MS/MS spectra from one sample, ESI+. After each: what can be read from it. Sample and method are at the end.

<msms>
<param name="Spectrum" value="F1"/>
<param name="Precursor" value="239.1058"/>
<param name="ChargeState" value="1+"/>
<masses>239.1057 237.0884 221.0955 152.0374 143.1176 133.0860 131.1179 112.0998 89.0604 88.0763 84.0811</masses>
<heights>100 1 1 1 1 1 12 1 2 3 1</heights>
<ann>"C8H19N2O4S+ (precursor)" "" "C8H17N2O3S+ (H2O lost)" "C4H10NO3S+ (C4H9NO lost)" "C7H15N2O+ (CH4O3S lost)" "" "C6H15N2O+" "" "" "C4H10NO+" "C5H10N+"</ann>
</msms>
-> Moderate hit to 4-(2-Hydroxyethyl)-1-piperazineethanesulfonic acid, O=S(=O)([O-])CCN1CC[NH+](CCO)CC1; C8H18N2O4S as [M+H]+. The formula is firmer than the structure. It comes off at 1.1 min. Collision energy 30.

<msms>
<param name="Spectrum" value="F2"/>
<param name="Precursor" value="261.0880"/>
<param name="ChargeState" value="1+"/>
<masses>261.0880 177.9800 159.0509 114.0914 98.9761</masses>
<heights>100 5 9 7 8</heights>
<ann>"C8H18N2NaO4S+ (precursor)" "" "" "C6H12NO+" ""</ann>
</msms>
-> Best structure, with high confidence: 4-(2-Hydroxyethyl)-1-piperazineethanesulfonic acid, O=S(=O)(O)CCN1CCN(CCO)CC1 (C8H18N2O4S, [M+Na]+). Another ion of the same compound would help confirm this. It comes off at 0.8 min. Collision energy 30.

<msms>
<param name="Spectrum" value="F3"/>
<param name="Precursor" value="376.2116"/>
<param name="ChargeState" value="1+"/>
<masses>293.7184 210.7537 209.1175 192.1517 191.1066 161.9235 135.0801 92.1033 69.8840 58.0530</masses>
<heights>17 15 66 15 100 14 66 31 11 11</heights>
<ann>"" "" "C12H17O3+" "C13H20O+•" "C12H15O2+" "" "C9H11O+" "" "" ""</ann>
</msms>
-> Composition C21H30NO5+; not identified further. Another ion of the same compound would help confirm this. It comes off at 1.1 min. Collision energy 30.

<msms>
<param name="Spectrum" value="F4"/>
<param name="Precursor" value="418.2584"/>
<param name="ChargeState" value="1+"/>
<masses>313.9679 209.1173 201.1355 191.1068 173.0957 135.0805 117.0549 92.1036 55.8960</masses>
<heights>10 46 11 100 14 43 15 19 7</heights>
<ann>"" "C12H17O3+" "" "C12H15O2+" "C12H13O+" "C9H11O+" "C5H9O3+" "" ""</ann>
</msms>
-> C24H36NO5+; most likely C24H32O5 as [M+NH4]+. No structure assigned. Class: Benzene and substituted derivatives. It comes off at 1.2 min. Collision energy 30.
Candidates for C24H32O5 [M+NH4]+, with the chance of each: CCCOCC(O)COc1ccc(C(C)(C)c2ccc(OCC3CO3)cc2)cc1 (0.27); CC(C)OCC(O)COc1ccc(C(C)(C)c2ccc(OCC3CO3)cc2)cc1 (in silico) (0.16); other (0.57)

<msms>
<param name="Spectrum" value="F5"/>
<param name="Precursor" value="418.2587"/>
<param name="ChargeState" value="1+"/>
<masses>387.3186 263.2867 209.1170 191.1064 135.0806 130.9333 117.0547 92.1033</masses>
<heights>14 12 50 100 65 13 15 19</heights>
<ann>"" "" "C12H17O3+" "C12H15O2+" "C9H11O+" "" "C5H9O3+" ""</ann>
</msms>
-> C24H36NO5+; most likely C24H32O5 as [M+NH4]+. No structure assigned. It comes off at 1.0 min. Collision energy 30.
Candidates for C24H32O5 [M+NH4]+, with the chance of each: CCCOCC(O)COc1ccc(C(C)(C)c2ccc(OCC3CO3)cc2)cc1 (0.27); CC(C)OCC(O)COc1ccc(C(C)(C)c2ccc(OCC3CO3)cc2)cc1 (in silico) (0.16); other (0.57)

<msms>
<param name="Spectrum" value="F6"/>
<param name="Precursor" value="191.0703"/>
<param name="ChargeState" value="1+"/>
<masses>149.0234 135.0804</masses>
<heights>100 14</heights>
<ann>"C8H5O3+ (C3H6 lost)" "C9H11O+ (C2O2 lost)"</ann>
</msms>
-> Composition C11H11O3+; not identified further. It comes off at 1.0 min. Collision energy 30.
Candidates for C11H12O4 [M+H-H2O]+, with the chance of each: 2-propoxycarbonylbenzoic acid, CCCOC(=O)c1ccccc1C(=O)O (0.23); other (0.77)

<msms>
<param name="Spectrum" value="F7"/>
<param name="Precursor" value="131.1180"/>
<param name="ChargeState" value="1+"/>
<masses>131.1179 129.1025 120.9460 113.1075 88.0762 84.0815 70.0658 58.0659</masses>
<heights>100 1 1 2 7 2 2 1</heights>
<ann>"C6H15N2O+ (precursor)" "" "" "C6H13N2+ (H2O lost)" "C4H10NO+ (C2H5N lost)" "C5H10N+ (CH5NO lost)" "C4H8N+ (C2H7NO lost)" "C3H8N+ (C3H7NO lost)"</ann>
</msms>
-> C6H14N2O, [M+H]+: 1-Piperazineethanol or an isomer (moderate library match). OCCN1CCNCC1. It comes off at 1.0 min. Collision energy 30.

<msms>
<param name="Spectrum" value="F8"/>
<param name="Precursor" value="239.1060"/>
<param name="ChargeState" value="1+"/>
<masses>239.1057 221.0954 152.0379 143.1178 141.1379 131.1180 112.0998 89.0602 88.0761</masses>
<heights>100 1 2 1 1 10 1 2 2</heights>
<ann>"C8H19N2O4S+ (precursor)" "C8H17N2O3S+ (H2O lost)" "C4H10NO3S+ (C4H9NO lost)" "C7H15N2O+ (CH4O3S lost)" "" "C6H15N2O+" "" "" "C4H10NO+"</ann>
</msms>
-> C8H18N2O4S, [M+H]+: 4-(2-Hydroxyethyl)-1-piperazineethanesulfonic acid or an isomer (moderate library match). O=S(=O)([O-])CCN1CC[NH+](CCO)CC1. It comes off at 1.0 min. Collision energy 30.

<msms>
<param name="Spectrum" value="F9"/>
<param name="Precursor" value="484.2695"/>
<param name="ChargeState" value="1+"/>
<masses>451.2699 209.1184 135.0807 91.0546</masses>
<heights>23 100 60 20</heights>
<ann>"" "C12H17O3+" "C9H11O+" "C7H7+"</ann>
</msms>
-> C28H38NO6+; most likely C28H34O6 as [M+NH4]+. No structure assigned. Class: Benzene and substituted derivatives. It comes off at 0.8 min. Collision energy 30.
Candidates for C28H34O6 [M+NH4]+, with the chance of each: CC(C)(c1ccc(OCC(O)CO)cc1)c1ccc(OCC(O)COCc2ccccc2)cc1 (in silico) (0.22); other (0.78)

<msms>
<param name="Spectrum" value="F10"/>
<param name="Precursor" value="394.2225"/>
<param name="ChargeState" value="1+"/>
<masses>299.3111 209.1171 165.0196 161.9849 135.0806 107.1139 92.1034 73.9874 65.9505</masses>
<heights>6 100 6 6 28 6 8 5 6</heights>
<ann>"" "C12H17O3+ from *C(C)(C)c1ccc(OCC(O)CO)cc1" "C8H5O4+" "" "C9H11O+" "" "" "" ""</ann>
</msms>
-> Best structure, with high confidence: Bisphenol A bis(2,3-dihydroxypropyl) ether, CC(C)(c1ccc(OCC(O)CO)cc1)c1ccc(OCC(O)CO)cc1 (C21H28O6, [M+NH4]+). It comes off at 1.0 min. Collision energy 30.
Candidates for C21H28O6 [M+NH4]+, with the chance of each: Bisphenol A bis(2,3-dihydroxypropyl) ether, CC(C)(c1ccc(OCC(O)CO)cc1)c1ccc(OCC(O)CO)cc1 (0.91); other (0.09)

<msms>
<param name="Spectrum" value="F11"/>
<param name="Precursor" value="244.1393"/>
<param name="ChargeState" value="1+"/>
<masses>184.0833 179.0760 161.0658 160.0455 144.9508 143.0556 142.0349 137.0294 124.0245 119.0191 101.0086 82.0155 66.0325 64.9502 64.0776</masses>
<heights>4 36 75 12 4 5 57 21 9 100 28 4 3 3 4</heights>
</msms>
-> Unassigned. It comes off at 0.8 min. Collision energy 30.

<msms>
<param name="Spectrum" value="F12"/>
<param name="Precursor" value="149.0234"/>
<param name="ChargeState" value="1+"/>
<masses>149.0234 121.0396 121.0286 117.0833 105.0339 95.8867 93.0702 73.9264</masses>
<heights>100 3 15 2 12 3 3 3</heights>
<ann>"C8H5O3+ (precursor)" "" "C7H5O2+ (CO lost)" "" "C7H5O+ (CO2 lost)" "" "" ""</ann>
</msms>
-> Composition C8H5O3+; not identified further. It comes off at 1.1 min. Collision energy 30.

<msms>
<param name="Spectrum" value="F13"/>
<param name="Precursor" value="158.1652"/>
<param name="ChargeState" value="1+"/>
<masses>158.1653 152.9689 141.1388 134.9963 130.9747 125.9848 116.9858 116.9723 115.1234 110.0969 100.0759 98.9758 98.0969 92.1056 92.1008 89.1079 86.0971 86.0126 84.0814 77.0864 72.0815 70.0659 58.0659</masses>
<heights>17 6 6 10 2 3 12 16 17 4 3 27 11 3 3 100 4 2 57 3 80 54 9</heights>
<ann>"C8H20N3+ (precursor)" "" "C8H17N2+ (NH3 lost)" "" "" "" "" "" "C6H15N2+ (C2H5N lost)" "" "" "" "C6H12N+ (C2H8N2 lost)" "" "" "C4H13N2+ (C4H7N lost)" "C5H12N+ (C3H8N2 lost)" "" "C5H10N+ (C3H10N2 lost)" "" "C4H10N+ (C4H10N2 lost)" "C4H8N+ (C4H12N2 lost)" "C3H8N+"</ann>
</msms>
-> C8H20N3+; most likely C8H19N3 as [M+H]+. No structure assigned. It comes off at 0.8 min. Collision energy 30.
Candidates for C8H19N3 [M+H]+, with the chance of each: NCC=CCNCCCCN (in silico) (0.15); CNCCCNCC=CCN (in silico) (0.03); other (0.82)

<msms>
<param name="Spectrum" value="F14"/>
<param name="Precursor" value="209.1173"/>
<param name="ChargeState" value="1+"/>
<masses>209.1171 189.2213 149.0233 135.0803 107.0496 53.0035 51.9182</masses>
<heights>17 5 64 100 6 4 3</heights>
<ann>"C12H17O3+ (precursor)" "" "" "C9H11O+ (C3H6O2 lost)" "C7H7O+" "" ""</ann>
</msms>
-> Composition C12H17O3+; not identified further. Possibly formed in the source. It comes off at 0.9 min. Collision energy 30.

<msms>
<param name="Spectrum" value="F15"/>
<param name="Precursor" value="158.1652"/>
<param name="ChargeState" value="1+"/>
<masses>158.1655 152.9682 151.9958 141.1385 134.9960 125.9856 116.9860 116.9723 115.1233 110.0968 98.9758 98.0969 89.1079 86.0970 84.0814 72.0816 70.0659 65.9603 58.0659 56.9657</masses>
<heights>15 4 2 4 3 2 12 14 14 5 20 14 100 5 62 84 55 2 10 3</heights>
<ann>"C8H20N3+ (precursor)" "" "" "" "" "" "" "" "C6H15N2+ (C2H5N lost)" "" "" "C6H12N+ (C2H8N2 lost)" "C4H13N2+ (C4H7N lost)" "C5H12N+ (C3H8N2 lost)" "C5H10N+ (C3H10N2 lost)" "C4H10N+ (C4H10N2 lost)" "C4H8N+ (C4H12N2 lost)" "" "C3H8N+" ""</ann>
</msms>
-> C8H20N3+; most likely C8H19N3 as [M+H]+. No structure assigned. It comes off at 1.1 min. Collision energy 30.
Candidates for C8H19N3 [M+H]+, with the chance of each: NCC=CCNCCCCN (in silico) (0.15); CNCCCNCC=CCN (in silico) (0.03); other (0.82)

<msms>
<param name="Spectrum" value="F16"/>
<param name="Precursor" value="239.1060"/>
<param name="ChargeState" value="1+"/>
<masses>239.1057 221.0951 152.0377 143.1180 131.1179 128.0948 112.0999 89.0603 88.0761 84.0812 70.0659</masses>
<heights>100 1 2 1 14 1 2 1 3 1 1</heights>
<ann>"C8H19N2O4S+ (precursor)" "" "C4H10NO3S+ (C4H9NO lost)" "C7H15N2O+ (CH4O3S lost)" "C6H15N2O+" "" "" "" "C4H10NO+" "C5H10N+" "C4H8N+"</ann>
</msms>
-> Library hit: 4-(2-Hydroxyethyl)-1-piperazineethanesulfonic acid; C8H18N2O4S; [M+H]+; O=S(=O)([O-])CCN1CC[NH+](CCO)CC1. It comes off at 0.8 min. Collision energy 30.

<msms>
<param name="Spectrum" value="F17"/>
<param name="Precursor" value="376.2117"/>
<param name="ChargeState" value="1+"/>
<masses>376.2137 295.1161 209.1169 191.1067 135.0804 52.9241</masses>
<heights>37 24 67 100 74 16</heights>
<ann>"C21H30NO5+ (precursor)" "" "" "C12H15O2+ from *C(C)(C)c1ccc(OCC2CO2)cc1" "C9H11O+" ""</ann>
</msms>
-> Best structure, with high confidence: Bisphenol A (2,3-dihydroxypropyl) glycidyl ether, CC(C)(c1ccc(OCC(O)CO)cc1)c1ccc(OCC2CO2)cc1 (C21H26O5, [M+NH4]+). Class: Benzene and substituted derivatives. It comes off at 0.8 min. Collision energy 30.
Candidates for C21H26O5 [M+NH4]+, with the chance of each: Bisphenol A (2,3-dihydroxypropyl) glycidyl ether, CC(C)(c1ccc(OCC(O)CO)cc1)c1ccc(OCC2CO2)cc1 (0.90); other (0.10)

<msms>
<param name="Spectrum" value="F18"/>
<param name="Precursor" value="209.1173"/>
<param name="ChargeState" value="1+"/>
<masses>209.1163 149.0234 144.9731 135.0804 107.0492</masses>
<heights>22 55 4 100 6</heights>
<ann>"C12H17O3+ (precursor)" "" "" "C9H11O+ (C3H6O2 lost)" "C7H7O+"</ann>
</msms>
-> Composition C12H17O3+; not identified further. Possibly formed in the source. It comes off at 1.1 min. Collision energy 30.

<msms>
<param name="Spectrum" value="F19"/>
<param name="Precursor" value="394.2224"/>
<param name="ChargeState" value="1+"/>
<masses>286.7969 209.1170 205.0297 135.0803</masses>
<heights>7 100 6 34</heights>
<ann>"" "C12H17O3+ from *C(C)(C)c1ccc(OCC(O)CO)cc1" "" "C9H11O+"</ann>
</msms>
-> Best structure, with high confidence: Bisphenol A bis(2,3-dihydroxypropyl) ether, CC(C)(c1ccc(OCC(O)CO)cc1)c1ccc(OCC(O)CO)cc1 (C21H28O6, [M+NH4]+). It comes off at 0.9 min. Collision energy 30.
Candidates for C21H28O6 [M+NH4]+, with the chance of each: Bisphenol A bis(2,3-dihydroxypropyl) ether, CC(C)(c1ccc(OCC(O)CO)cc1)c1ccc(OCC(O)CO)cc1 (0.90); other (0.10)

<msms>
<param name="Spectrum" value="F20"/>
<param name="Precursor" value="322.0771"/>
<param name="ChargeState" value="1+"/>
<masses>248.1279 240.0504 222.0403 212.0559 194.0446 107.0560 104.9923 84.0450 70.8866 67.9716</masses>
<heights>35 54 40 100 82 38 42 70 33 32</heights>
<ann>"" "C10H10NO6+ (CH6O4 lost)" "C10H8NO5+" "C9H10NO5+" "C9H8NO4+" "" "" "C4H6NO+" "" ""</ann>
</msms>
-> C11H16NO10+; most likely C11H15NO10 as [M+H]+. No structure assigned. It comes off at 0.7 min. Collision energy 30.
Candidates for C11H15NO10 [M+H]+, with the chance of each: O=C(O)CCC(NC(=O)CC(O)(CC(=O)O)C(=O)O)C(=O)O (0.11); O=C(O)CCC(NC(=O)C(O)(CC(=O)O)CC(=O)O)C(=O)O (0.08); NC(CCC(=O)O)C(=O)OC(CC(=O)O)(CC(=O)O)C(=O)O (0.06); other (0.75)

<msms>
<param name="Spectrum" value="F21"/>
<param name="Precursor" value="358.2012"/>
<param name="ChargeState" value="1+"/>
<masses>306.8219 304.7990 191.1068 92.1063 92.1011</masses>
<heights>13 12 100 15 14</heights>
<ann>"" "" "C12H15O2+" "" ""</ann>
</msms>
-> Composition C21H28NO4+; not identified further. It comes off at 0.8 min. Collision energy 30.

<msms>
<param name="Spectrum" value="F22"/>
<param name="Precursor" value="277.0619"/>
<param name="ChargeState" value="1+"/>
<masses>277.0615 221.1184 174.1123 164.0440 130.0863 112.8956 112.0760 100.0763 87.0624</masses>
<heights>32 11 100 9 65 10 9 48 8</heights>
<ann>"C8H18KN2O4S+ (precursor)" "" "C8H16NO3+" "" "C6H12NO2+" "" "C6H10NO+" "C5H10NO+" ""</ann>
</msms>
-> Best structure, with high confidence: 4-(2-Hydroxyethyl)-1-piperazineethanesulfonic acid, O=S(=O)(O)CCN1CCN(CCO)CC1 (C8H18N2O4S, [M+K]+). Another ion of the same compound would help confirm this. It comes off at 0.9 min. Collision energy 30.

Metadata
Sample origin: Homo sapiens
Instrument: Thermo Q Exactive Orbitrap
Material: cultured CD34+-derived reticulocytes
Method: lipidomics, positive mode
Extract: MeOH:MeCN:H2O (5:3:2)
Data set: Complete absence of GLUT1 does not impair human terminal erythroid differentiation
